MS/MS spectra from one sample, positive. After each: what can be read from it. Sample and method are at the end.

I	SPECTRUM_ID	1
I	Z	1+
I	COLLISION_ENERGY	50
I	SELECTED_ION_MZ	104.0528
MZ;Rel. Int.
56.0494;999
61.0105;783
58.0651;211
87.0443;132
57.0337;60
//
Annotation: The ion is C4H10NS+. Possibly formed in the source. Elutes at 8.9 min.
Annotated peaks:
  56.0494 = C3H6N+ (CH4S lost)
  58.0651 = C3H8N+ (CH2S lost)
  61.0105 = C2H5S+ (C2H5N lost)

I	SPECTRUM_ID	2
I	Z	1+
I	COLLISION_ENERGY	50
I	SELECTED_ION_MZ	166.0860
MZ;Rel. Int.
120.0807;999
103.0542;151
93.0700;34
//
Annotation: Neutral formula C9H11NO2 ([M+H]+); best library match Phenylalanine, SMILES c1(CC(N)C(=O)O)ccccc1. Elutes at 8.9 min.
Annotated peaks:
  93.0700 = C7H9+ (C2H3NO2 lost)
  103.0542 = C8H7+ (CH5NO2 lost)
  120.0807 = C8H10N+ (CH2O2 lost)

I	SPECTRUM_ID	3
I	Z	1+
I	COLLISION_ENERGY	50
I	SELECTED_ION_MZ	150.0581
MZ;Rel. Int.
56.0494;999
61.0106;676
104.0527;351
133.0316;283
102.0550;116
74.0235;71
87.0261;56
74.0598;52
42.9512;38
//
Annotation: [M+H]+, C5H11NO2S, CSCCC(N)C(=O)O, Methionine [level 2] Stereochemistry is not determined. Elutes at 8.9 min.
Annotated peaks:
  56.0494 = C3H6N+ (C2H6O2S lost)
  61.0106 = C2H5S+ (C3H7NO2 lost)
  74.0235 = C2H4NO2+ (C3H8S lost)
  74.0598 = C3H8NO+ (C2H4OS lost)
  87.0261 = C4H7S+ (CH5NO2 lost)
  102.0550 = C4H8NO2+ (CH4S lost)
  104.0527 = C4H10NS+ (CH2O2 lost)
  133.0316 = C5H9O2S+ (NH3 lost)

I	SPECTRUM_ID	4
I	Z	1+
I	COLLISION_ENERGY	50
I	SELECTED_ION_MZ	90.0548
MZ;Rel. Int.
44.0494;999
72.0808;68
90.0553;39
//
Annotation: The ion is C3H8NO2+. Elutes at 8.9 min.
Chance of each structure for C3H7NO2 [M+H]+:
  Alanine, CC(N)C(=O)O 0.24
  not listed 0.76
Annotated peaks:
  44.0494 = C2H6N+ (CH2O2 lost)
  90.0553 = precursor

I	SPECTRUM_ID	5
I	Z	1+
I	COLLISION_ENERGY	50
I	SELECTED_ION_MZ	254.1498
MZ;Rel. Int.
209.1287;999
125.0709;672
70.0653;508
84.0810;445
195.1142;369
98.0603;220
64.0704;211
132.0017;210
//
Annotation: The ion is C12H20N3O3+. Likely class: Carboxylic acids and derivatives. Elutes at 8.9 min.
Annotated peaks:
  70.0653 = C4H8N+ (C8H12N2O3 lost)
  84.0810 = C5H10N+ (C7H10N2O3 lost)
  98.0603 = C5H8NO+ (C7H12N2O2 lost)
  125.0709 = C6H9N2O+ (C6H11NO2 lost)
  209.1287 = C11H17N2O2+ (CH3NO lost)

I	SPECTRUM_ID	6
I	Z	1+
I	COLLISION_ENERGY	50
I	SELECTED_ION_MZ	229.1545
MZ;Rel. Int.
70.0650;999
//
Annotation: The ion is C11H21N2O3+. Elutes at 8.9 min.
Annotated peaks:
  70.0650 = C4H8N+ (C7H13NO3 lost)

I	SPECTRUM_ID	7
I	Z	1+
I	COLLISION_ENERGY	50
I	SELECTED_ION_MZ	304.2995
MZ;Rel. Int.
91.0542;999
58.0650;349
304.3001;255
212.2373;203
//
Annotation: The ion is C21H38N+. Likely class: Benzene and substituted derivatives. Elutes at 8.9 min.
Annotated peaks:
  58.0650 = C3H8N+
  91.0542 = C7H7+
  212.2373 = C14H30N+ (C7H8 lost)
  304.3001 = precursor

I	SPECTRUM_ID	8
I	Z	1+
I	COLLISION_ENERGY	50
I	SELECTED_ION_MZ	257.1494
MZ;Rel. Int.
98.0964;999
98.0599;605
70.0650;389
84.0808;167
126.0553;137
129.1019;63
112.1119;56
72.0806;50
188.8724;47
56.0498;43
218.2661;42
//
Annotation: Ion C12H21N2O4+, likely [M+H]+ of C12H20N2O4; structure open. Likely class: Carboxylic acids and derivatives. Elutes at 8.9 min.
Chance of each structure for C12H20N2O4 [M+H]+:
  CCC(C)C(NC(=O)CN1CCCC1=O)C(=O)O 0.10
  CC(C)CC(NC(=O)C1CCCN1C=O)C(=O)O (in silico) 0.06
  CCC(C)C(NC(=O)C1CCCN1C=O)C(=O)O (in silico) 0.05
  CC(C)CC(NC(=O)CN1CCCC1=O)C(=O)O 0.03
  not listed 0.76
Annotated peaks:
  56.0498 = C3H6N+
  70.0650 = C4H8N+ (C8H13NO4 lost)
  72.0806 = C4H10N+ (C8H11NO4 lost)
  84.0808 = C5H10N+ (C7H11NO4 lost)
  98.0599 = C5H8NO+ (C7H13NO3 lost)
  98.0964 = C6H12N+ (C6H9NO4 lost)
  112.1119 = C7H14N+ (C5H7NO4 lost)
  126.0553 = C6H8NO2+ (C6H13NO2 lost)
  129.1019 = C6H13N2O+ (C6H8O3 lost)

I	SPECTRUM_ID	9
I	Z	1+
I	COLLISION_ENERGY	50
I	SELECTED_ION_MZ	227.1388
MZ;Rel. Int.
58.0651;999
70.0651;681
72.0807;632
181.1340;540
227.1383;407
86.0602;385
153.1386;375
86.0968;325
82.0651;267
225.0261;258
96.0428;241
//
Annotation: Ion C11H19N2O3+, likely [M+H]+ of C11H18N2O3; structure open. Elutes at 8.9 min.
Chance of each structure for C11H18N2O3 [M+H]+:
  cyclo(L-Leu-L-4-Hyp), CC(C)CC1NC(=O)C2CC(O)CN2C1=O 0.12
  CC(C)CC1NC(=O)C2C(O)CCN2C1=O 0.10
  CCC(C)C1NC(=O)C2C(O)CCN2C1=O 0.07
  CCC(C)C1NC(=O)C2CCC(O)N2C1=O 0.04
  Staphyloamide A, CCC(C)C1NC(=O)C2(O)CCCN2C1=O 0.04
  not listed 0.63
Annotated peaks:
  58.0651 = C3H8N+ (C8H11NO3 lost)
  70.0651 = C4H8N+ (C7H11NO3 lost)
  72.0807 = C4H10N+ (C7H9NO3 lost)
  82.0651 = C5H8N+ (C6H11NO3 lost)
  86.0602 = C4H8NO+ (C7H11NO2 lost)
  86.0968 = C5H12N+ (C6H7NO3 lost)
  153.1386 = C9H17N2+ (C2H2O3 lost)
  181.1340 = C10H17N2O+ (CH2O2 lost)
  227.1383 = precursor

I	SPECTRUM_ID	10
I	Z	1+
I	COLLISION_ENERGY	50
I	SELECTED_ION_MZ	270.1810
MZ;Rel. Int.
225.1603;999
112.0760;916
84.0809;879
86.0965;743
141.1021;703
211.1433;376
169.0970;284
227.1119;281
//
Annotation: The ion is C13H24N3O3+. Elutes at 8.9 min.
Annotated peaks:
  84.0809 = C5H10N+ (C8H14N2O3 lost)
  86.0965 = C5H12N+ (C8H12N2O3 lost)
  112.0760 = C6H10NO+ (C7H14N2O2 lost)
  141.1021 = C7H13N2O+ (C6H11NO2 lost)
  169.0970 = C8H13N2O2+ (C5H11NO lost)
  211.1433 = C11H19N2O2+ (C2H5NO lost)
  225.1603 = C12H21N2O2+ (CH3NO lost)

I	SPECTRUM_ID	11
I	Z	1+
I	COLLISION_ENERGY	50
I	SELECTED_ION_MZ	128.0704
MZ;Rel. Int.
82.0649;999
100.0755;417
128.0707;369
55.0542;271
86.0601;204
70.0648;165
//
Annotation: Ion C6H10NO2+, likely [M+H]+ of C6H9NO2; structure open. Elutes at 8.9 min.
Annotated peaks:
  55.0542 = C4H7+ (C2H3NO2 lost)
  70.0648 = C4H8N+ (C2H2O2 lost)
  82.0649 = C5H8N+ (CH2O2 lost)
  86.0601 = C4H8NO+ (C2H2O lost)
  100.0755 = C5H10NO+ (CO lost)
  128.0707 = precursor

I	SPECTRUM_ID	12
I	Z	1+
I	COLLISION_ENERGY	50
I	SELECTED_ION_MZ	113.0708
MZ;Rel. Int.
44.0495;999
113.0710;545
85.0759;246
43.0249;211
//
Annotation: The ion is C5H9N2O+. Elutes at 8.9 min.
Annotated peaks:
  44.0495 = C2H6N+ (C3H3NO lost)
  85.0759 = C4H9N2+ (CO lost)
  113.0710 = precursor

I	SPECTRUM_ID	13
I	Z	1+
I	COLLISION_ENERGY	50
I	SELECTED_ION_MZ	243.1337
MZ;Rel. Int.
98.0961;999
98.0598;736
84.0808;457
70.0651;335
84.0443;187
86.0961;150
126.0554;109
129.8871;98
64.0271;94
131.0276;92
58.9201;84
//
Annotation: The ion is C11H19N2O4+. Elutes at 8.9 min.
Annotated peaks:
  70.0651 = C4H8N+ (C7H11NO4 lost)
  84.0443 = C4H6NO+ (C7H13NO3 lost)
  84.0808 = C5H10N+ (C6H9NO4 lost)
  86.0961 = C5H12N+ (C6H7NO4 lost)
  98.0598 = C5H8NO+ (C6H11NO3 lost)
  98.0961 = C6H12N+ (C5H7NO4 lost)
  126.0554 = C6H8NO2+ (C5H11NO2 lost)

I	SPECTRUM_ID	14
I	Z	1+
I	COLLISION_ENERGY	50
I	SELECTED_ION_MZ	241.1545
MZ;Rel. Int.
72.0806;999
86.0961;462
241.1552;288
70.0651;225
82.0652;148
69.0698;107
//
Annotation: The ion is C12H21N2O3+. Likely class: Carboxylic acids and derivatives. Elutes at 8.9 min.
Annotated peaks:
  69.0698 = C5H9+ (C7H12N2O3 lost)
  70.0651 = C4H8N+ (C8H13NO3 lost)
  72.0806 = C4H10N+ (C8H11NO3 lost)
  82.0652 = C5H8N+ (C7H13NO3 lost)
  86.0961 = C5H12N+ (C7H9NO3 lost)
  241.1552 = precursor

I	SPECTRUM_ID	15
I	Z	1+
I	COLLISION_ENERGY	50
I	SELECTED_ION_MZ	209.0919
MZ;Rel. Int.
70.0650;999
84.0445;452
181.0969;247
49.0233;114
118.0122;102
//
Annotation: The ion is C10H13N2O3+. Likely class: Carboxylic acids and derivatives. Elutes at 8.9 min.
Chance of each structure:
  1,7-diazatricyclo[7.3.0.03,7]dodecane-2,6,8-trione, O=C1C2CCC(=O)N2C(=O)C2CCCN12 as [M+H]+ 0.21
  Cyclo(Pro-Glu), O=C(O)CCC1NC(=O)C2CCCN2C1=O as [M+H-H2O]+ 0.10
  PyroGlu-Pro, O=C1CCC(C(=O)N2CCCC2C(=O)O)N1 as [M+H-H2O]+ 0.06
  not listed 0.63
Annotated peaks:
  70.0650 = C4H8N+ (C6H5NO3 lost)
  84.0445 = C4H6NO+ (C6H7NO2 lost)
  181.0969 = C9H13N2O2+ (CO lost)

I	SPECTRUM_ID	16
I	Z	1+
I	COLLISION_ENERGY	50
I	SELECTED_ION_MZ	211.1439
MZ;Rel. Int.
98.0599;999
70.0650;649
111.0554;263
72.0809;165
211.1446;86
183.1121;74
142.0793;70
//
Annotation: The ion is C11H19N2O2+. Elutes at 8.9 min.
Annotated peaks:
  70.0650 = C4H8N+ (C7H11NO2 lost)
  72.0809 = C4H10N+ (C7H9NO2 lost)
  98.0599 = C5H8NO+ (C6H11NO lost)
  111.0554 = C5H7N2O+ (C6H12O lost)
  183.1121 = C9H15N2O2+ (C2H4 lost)
  211.1446 = precursor

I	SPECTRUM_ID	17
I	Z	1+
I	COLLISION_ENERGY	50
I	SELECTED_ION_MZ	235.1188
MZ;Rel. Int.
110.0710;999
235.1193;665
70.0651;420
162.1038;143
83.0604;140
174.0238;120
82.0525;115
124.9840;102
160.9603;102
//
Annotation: Tentative: Cyclo(his-pro) (C11H14N4O2, [M+H]+), O=C1NC(Cc2cnc[nH]2)C(=O)N2CCCC12, or a close isomer. Elutes at 8.9 min.
Annotated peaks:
  70.0651 = C4H8N+ (C7H7N3O2 lost)
  83.0604 = C4H7N2+ (C7H8N2O2 lost)
  110.0710 = C5H8N3+ (C6H7NO2 lost)
  235.1193 = precursor

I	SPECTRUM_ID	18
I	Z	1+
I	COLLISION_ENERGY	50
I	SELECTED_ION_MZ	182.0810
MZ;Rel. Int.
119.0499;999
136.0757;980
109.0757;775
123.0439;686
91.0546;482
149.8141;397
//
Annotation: [M+H]+ of C9H11NO3: Tyrosine, NC(Cc1ccc(O)cc1)C(=O)O. Elutes at 8.9 min.
Chance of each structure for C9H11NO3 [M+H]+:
  Tyrosine, NC(Cc1ccc(O)cc1)C(=O)O 0.91
  not listed 0.09
Annotated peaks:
  91.0546 = C7H7+ benzyl/tropylium
  119.0499 = C8H7O+ (CH5NO2 lost)
  123.0439 = C7H7O2+ (C2H5NO lost)
  136.0757 = C8H10NO+ tyrosine immonium

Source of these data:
Instrument: Thermo Orbitrap Exploris 240
Sample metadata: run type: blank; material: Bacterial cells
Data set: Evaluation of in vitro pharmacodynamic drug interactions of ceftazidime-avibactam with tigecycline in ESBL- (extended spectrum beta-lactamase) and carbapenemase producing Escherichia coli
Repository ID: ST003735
